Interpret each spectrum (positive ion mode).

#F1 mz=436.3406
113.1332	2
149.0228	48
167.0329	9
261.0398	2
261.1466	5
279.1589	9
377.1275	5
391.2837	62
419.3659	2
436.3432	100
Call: C26H46NO4+; most likely C26H42O4 as [M+NH4]+. No structure assigned. Retention 3.5 min.
Peak assignments: 149.0228 = C8H5O3+; 167.0329 = C8H7O4+; 279.1589 = C16H23O4+; 391.2837 = C24H39O4+ (C2H7N lost); 436.3432 = C26H46NO4+ precursor

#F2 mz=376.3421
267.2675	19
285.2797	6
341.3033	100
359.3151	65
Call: C21H46NO4+; most likely C21H42O4 as [M+NH4]+. No structure assigned. Retention 3.7 min.
Peak assignments: 267.2675 = C18H35O+; 285.2797 = C18H37O2+ (C3H9NO2 lost); 341.3033 = C21H41O3+ (H2O + NH3 lost); 359.3151 = C21H43O4+ (NH3 lost)

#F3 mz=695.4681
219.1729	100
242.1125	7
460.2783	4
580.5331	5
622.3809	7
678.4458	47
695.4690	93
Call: Unassigned. Retention 4.0 min.

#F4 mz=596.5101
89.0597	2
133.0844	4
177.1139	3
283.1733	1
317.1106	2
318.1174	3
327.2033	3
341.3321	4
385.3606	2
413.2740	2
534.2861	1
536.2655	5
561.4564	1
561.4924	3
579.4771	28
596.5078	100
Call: Unknown. Retention 4.4 min.

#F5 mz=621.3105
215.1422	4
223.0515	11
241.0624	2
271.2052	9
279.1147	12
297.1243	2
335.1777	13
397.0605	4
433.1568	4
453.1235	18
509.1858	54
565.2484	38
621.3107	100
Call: C33H51O7P2+; most likely C33H50O7P2 as [M+H]+. No structure assigned. Likely class: Benzene and substituted derivatives. Retention 4.7 min.
Peak assignments: 215.1422 = C15H19O+; 223.0515 = C11H12O3P+; 271.2052 = C19H27O+; 279.1147 = C15H20O3P+; 397.0605 = C17H19O7P2+; 453.1235 = C21H27O7P2+; 509.1858 = C25H35O7P2+; 565.2484 = C29H43O7P2+ (C4H8 lost); 621.3107 = C33H51O7P2+ precursor
Possible structures for C33H50O7P2 [M+H]+ (probability): CC(C)(C)c1ccc(OP2OCC3(CO2)COP(=O)(Oc2ccc(C(C)(C)C)cc2C(C)(C)C)OC3)c(C(C)(C)C)c1: 0.30; CC(C)(C)c1ccc(OP2(=O)OCC3(CO2)COP(=O)(c2ccc(C(C)(C)C)cc2C(C)(C)C)OC3)c(C(C)(C)C)c1 (in silico): 0.04; other: 0.66

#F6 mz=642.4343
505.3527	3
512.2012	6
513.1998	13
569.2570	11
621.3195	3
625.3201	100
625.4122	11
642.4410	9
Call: Unassigned. Retention 4.7 min.

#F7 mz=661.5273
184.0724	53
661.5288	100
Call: sphingomyelin; SM 31:1;O2; C36H73N2O6P; [M+H]+. Sum composition; the individual chains are not resolved. Retention 4.7 min.
Peak assignments: 184.0724 = C5H15NO4P+; 661.5288 = C36H74N2O6P+ precursor

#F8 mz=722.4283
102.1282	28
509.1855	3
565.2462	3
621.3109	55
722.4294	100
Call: No annotation. Retention 4.7 min.

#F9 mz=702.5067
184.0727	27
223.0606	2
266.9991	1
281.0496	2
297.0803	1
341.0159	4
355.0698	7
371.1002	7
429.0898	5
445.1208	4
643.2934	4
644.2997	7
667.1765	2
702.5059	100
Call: phosphatidylcholine; PC 30:2; C38H72NO8P; [M+H]+. Only the total of carbons and double bonds is known. Retention 4.8 min.
Peak assignments: 184.0727 = C5H15NO4P+; 223.0606 = C11H11O5+; 702.5059 = C38H73NO8P+ precursor

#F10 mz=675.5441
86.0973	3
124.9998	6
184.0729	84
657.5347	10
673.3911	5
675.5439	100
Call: SM 32:1;O2, C37H75N2O6P, [M+H]+; sphingomyelin by its class-specific fragments. Retention 5.1 min.
Peak assignments: 124.9998 = C2H6O4P+; 184.0729 = C5H15NO4P+; 657.5347 = C37H74N2O5P+ (H2O lost); 675.5439 = C37H76N2O6P+ precursor

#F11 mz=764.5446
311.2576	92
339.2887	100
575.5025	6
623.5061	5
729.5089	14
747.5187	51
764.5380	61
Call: Best ion formula, uncertain: C40H79NO10P+. Retention 5.1 min.
Peak assignments: 311.2576 = C19H35O3+; 339.2887 = C21H39O3+; 575.5025 = C37H67O4+; 729.5089 = C40H74O9P+ (H2O + NH3 lost); 747.5187 = C40H76O10P+ (NH3 lost); 764.5380 = C40H79NO10P+ precursor

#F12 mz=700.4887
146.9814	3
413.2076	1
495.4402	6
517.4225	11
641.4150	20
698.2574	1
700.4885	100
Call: C36H72NO8P, seen as [M+Na]+: PC 28:0. Sum composition; the individual chains are not resolved. Retention 5.2 min.
Peak assignments: 146.9814 = C2H5NaO4P+; 413.2076 = C19H35NaO6P+; 641.4150 = C33H63NaO8P+ (C3H9N lost); 700.4885 = C36H72NNaO8P+ precursor

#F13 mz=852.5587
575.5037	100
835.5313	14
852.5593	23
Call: C43H83NO13P+; most likely C43H79O13P as [M+NH4]+. No structure assigned. Likely class: Glycerophospholipids. Retention 5.3 min.
Peak assignments: 575.5037 = C37H67O4+; 835.5313 = C43H80O13P+ (NH3 lost); 852.5593 = C43H83NO13P+ precursor

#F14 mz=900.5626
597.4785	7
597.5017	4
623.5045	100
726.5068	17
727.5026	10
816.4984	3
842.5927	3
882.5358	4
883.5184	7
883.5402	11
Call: Lipid: PI 38:6 (C47H79O13P, [M+NH4]+). Retention 5.3 min.
Peak assignments: 597.5017 = C36H70O4P+; 623.5045 = C41H67O4+; 726.5068 = C40H73NO8P+

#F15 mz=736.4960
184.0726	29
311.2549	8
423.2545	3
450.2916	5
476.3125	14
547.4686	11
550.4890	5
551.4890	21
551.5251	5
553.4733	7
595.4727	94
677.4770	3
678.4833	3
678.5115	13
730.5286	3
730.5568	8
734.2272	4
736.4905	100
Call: Composition C41H71NO8P+; not identified further. Retention 5.5 min.
Peak assignments: 184.0726 = C5H15NO4P+; 476.3125 = C24H47NO6P+; 547.4686 = C35H63O4+; 553.4733 = C34H66O3P+; 595.4727 = C39H63O4+; 736.4905 = C41H71NO8P+ precursor

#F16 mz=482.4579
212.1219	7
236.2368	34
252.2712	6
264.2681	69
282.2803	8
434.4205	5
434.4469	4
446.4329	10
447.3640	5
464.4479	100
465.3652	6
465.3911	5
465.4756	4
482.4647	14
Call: Cer 30:1;O2, C30H59NO3, [M+H]+; ceramide by its class-specific fragments. Sum composition; the individual chains are not resolved. Retention 5.5 min.
Peak assignments: 236.2368 = C16H30N+; 264.2681 = C18H34N+; 282.2803 = C18H36NO+; 446.4329 = C30H56NO+ (2 H2O lost); 464.4479 = C30H58NO2+ (H2O lost)

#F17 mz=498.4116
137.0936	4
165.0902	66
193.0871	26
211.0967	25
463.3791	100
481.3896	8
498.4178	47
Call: C29H56NO5+; most likely C29H52O5 as [M+NH4]+. No structure assigned. Retention 5.5 min.
Peak assignments: 165.0902 = C10H13O2+; 211.0967 = C11H15O4+; 463.3791 = C29H51O4+ (H2O + NH3 lost); 481.3896 = C29H53O5+ (NH3 lost); 498.4178 = C29H56NO5+ precursor

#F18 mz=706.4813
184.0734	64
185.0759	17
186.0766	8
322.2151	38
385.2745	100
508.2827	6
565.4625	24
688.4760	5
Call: Composition C40H69NO7P+; not identified further. Likely class: Glycerophospholipids. Retention 5.6 min.
Peak assignments: 184.0734 = C5H15NO4P+; 385.2745 = C25H37O3+; 508.2827 = C27H43NO6P+; 565.4625 = C38H61O3+

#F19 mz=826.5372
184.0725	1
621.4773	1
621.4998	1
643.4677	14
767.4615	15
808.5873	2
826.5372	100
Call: C46H78NNaO8P+; most likely C46H78NO8P as [M+Na]+. No structure assigned. Retention 5.6 min.
Peak assignments: 767.4615 = C43H69NaO8P+ (C3H9N lost); 826.5372 = C46H78NNaO8P+ precursor

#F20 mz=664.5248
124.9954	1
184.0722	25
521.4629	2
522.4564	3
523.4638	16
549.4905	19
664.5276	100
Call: [M+H]+ of PC O-28:0, C36H74NO7P (rule-based lipid annotation). Only the total of carbons and double bonds is known. Retention 5.7 min.
Peak assignments: 184.0722 = C5H15NO4P+; 549.4905 = C35H65O4+; 664.5276 = C36H75NO7P+ precursor

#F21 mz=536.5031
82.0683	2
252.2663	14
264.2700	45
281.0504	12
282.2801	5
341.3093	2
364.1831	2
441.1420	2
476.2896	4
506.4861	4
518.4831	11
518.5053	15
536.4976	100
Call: ceramide; Cer 18:1;O2/16:1; C34H65NO3; [M+H]+. Double-bond positions are not determined. Retention 5.7 min.
Peak assignments: 264.2700 = C18H34N+; 282.2801 = C18H36NO+; 536.4976 = C34H66NO3+ precursor

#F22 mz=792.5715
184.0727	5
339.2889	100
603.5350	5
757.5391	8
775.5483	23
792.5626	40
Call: C42H83NO10P+; most likely C42H79O10P as [M+NH4]+. No structure assigned. Likely class: Glycerophospholipids. Retention 5.7 min.
Peak assignments: 184.0727 = C5H15NO4P+; 339.2889 = C21H39O3+; 603.5350 = C39H71O4+; 757.5391 = C42H78O9P+ (H2O + NH3 lost); 775.5483 = C42H80O10P+ (NH3 lost)

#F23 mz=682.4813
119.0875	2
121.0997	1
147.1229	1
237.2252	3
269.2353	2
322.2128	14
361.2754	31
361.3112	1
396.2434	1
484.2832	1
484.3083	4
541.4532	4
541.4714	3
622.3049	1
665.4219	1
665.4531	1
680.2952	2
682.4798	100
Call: C38H69NO7P+; most likely C38H68NO7P as [M+H]+. No structure assigned. Retention 5.7 min.
Peak assignments: 322.2128 = C15H33NO4P+; 484.2832 = C25H43NO6P+; 541.4714 = C33H66O3P+; 665.4531 = C38H66O7P+ (NH3 lost); 682.4798 = C38H69NO7P+ precursor

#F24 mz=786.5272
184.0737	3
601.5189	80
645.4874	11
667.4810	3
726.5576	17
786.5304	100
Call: Level 3: PS 36:3 | C42H76NO10P | [M+H]+. Retention 5.8 min.
Peak assignments: 601.5189 = C39H69O4+; 786.5304 = C42H77NO10P+ precursor

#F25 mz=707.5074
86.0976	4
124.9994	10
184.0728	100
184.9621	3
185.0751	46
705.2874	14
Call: No annotation. Retention 5.9 min.

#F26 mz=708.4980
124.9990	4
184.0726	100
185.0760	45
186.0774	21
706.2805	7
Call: Level 3: PC O-32:6 | C40H70NO7P | [M+H]+. Only the total of carbons and double bonds is known. Retention 5.9 min.
Peak assignments: 184.0726 = C5H15NO4P+

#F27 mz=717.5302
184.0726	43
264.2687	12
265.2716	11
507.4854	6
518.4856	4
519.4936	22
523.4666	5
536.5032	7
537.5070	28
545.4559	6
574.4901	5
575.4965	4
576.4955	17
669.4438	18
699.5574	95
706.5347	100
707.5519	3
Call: Unassigned. Retention 5.9 min.

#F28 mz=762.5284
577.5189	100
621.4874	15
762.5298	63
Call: C40H77NO10P+; most likely C40H76NO10P as [M+H]+. No structure assigned. Likely class: Glycerophospholipids. Retention 5.9 min.
Peak assignments: 577.5189 = C37H69O4+; 762.5298 = C40H77NO10P+ precursor

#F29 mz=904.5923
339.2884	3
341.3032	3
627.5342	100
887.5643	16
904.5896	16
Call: C47H87NO13P+; most likely C47H83O13P as [M+NH4]+. No structure assigned. Retention 5.9 min.
Peak assignments: 627.5342 = C41H71O4+; 887.5643 = C47H84O13P+ (NH3 lost); 904.5896 = C47H87NO13P+ precursor

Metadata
Organism or sample type: Homo sapiens
Sample metadata: material: HuH-7_Lok liver cell line cells; treatment: BSA-oleate; medium: delipidated serum DMEM; strain: HuH-7_Lok; dose: 200 µM oleate for 24 h; genotype: PNPLA3 I148M variant overexpression
Data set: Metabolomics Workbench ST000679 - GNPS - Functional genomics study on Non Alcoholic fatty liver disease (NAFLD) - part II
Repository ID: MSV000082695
